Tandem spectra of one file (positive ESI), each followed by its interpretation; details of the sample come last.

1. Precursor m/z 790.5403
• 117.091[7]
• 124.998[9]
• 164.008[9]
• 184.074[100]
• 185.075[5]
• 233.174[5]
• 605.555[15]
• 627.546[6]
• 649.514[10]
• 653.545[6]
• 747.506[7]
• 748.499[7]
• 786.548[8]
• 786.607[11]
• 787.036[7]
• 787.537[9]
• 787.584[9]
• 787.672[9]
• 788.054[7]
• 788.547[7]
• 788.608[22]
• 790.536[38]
The ion is C45H77NO8P+. Class: Glycerophospholipids. (p = 0.94). Retention time: 11.9 min.

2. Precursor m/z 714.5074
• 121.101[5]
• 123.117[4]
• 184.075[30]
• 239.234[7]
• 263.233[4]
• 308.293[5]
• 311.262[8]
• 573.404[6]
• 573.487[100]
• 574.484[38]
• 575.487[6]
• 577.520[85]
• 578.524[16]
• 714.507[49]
Fragments: 577.520 C37H69O4+, 574.484 C36H64NO4+, 573.487 C37H65O4+. The ion is C39H73NO8P+. Class: Glycerophospholipids. (p = 1.00). Retention time: 12.3 min.

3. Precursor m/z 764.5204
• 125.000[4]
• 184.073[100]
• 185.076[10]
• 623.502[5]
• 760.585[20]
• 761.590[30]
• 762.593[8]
The ion is C43H75NO8P+. Class: Glycerophospholipids. (p = 0.99). Retention time: 12.5 min.

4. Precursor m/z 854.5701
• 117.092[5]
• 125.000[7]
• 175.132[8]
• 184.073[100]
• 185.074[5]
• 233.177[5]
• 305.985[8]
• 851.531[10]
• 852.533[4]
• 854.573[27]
PC 42:10, C50H80NO8P, [M+H]+; phosphatidylcholine by its class-specific fragments. Retention time: 12.5 min.

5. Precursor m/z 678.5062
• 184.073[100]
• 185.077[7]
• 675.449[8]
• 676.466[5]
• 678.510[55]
Level 3: PC 28:0 | C36H72NO8P | [M+H]+. Retention time: 12.7 min.

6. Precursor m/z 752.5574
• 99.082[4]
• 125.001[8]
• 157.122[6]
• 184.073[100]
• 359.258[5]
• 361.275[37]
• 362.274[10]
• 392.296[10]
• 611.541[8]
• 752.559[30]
The ion is C43H79NO7P+. (p = 0.98). Retention time: 12.8 min.

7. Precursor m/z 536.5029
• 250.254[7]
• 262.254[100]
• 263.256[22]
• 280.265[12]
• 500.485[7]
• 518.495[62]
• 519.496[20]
C34H66NO3+; most likely C34H65NO3 as [M+H]+. No structure assigned. Class: Sphingolipids. (p = 0.99). Retention time: 13.0 min.

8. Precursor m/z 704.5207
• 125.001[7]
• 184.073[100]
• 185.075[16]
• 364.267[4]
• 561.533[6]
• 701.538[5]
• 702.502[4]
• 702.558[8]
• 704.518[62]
Lipid: PC 30:1 (C38H74NO8P, [M+H]+). Retention time: 13.1 min.

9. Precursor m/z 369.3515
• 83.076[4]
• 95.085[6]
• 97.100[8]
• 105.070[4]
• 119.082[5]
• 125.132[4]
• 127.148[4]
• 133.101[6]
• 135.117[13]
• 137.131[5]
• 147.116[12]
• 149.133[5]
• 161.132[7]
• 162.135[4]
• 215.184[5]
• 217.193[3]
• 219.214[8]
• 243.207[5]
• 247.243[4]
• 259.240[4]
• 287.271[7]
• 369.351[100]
The ion is C27H45+. Class: Steroids and steroid derivatives. (p = 0.99). Retention time: 13.1 min.
Structure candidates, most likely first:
  Cholesterol, CC(C)CCCC(C)C1CCC2C3CC=C4CC(O)CCC4(C)C3CCC12C as [M+H-H2O]+, p=22%
  Cholesta-3,5-diene, CC(C)CCCC(C)C1CCC2C3CC=C4C=CCCC4(C)C3CCC12C as [M+H]+, p=6%
  CC(C)=CCCC(C)C1CCC2C3CC=C4CCCCC4(C)C3CCC12C as [M+H]+, p=4%
  CC(C)C(C)CCCC1CCC2C3CC=C4CC(O)CCC4(C)C3CCC12C as [M+H-H2O]+, p=3%
  other, p=65%

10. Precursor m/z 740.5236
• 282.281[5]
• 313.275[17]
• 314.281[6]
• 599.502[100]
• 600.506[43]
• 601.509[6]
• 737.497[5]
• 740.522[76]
Lipid: PE 36:4 (C41H74NO8P, [M+H]+). Retention time: 13.2 min.

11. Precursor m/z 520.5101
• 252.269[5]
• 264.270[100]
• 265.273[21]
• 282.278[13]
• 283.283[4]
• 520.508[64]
The ion is C34H66NO2+. Class: Sphingolipids. (p = 1.00). Retention time: 13.6 min.

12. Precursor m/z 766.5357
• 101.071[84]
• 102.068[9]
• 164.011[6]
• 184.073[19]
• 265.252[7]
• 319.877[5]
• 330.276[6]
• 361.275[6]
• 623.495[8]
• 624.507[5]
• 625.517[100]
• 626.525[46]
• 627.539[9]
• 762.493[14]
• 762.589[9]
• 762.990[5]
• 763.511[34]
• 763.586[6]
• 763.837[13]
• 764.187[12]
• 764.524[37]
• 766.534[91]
Formula only (level 4): ion C43H77NO8P+; adduct uncertain. Retention time: 14.5 min.

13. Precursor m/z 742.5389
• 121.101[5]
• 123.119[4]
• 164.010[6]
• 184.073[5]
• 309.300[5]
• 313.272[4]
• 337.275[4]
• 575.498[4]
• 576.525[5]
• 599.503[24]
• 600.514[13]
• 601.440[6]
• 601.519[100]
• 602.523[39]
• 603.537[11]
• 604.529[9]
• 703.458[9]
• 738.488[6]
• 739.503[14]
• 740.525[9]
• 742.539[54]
Level 3: PE 36:3 | C41H76NO8P | [M+H]+. Sum composition; the individual chains are not resolved. Retention time: 14.6 min.

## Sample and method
Instrument: maXis
Run details: run type: pooled QC
Study: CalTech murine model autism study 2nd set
Tags: mouse, autism, fecal, brain, placenta, intestine
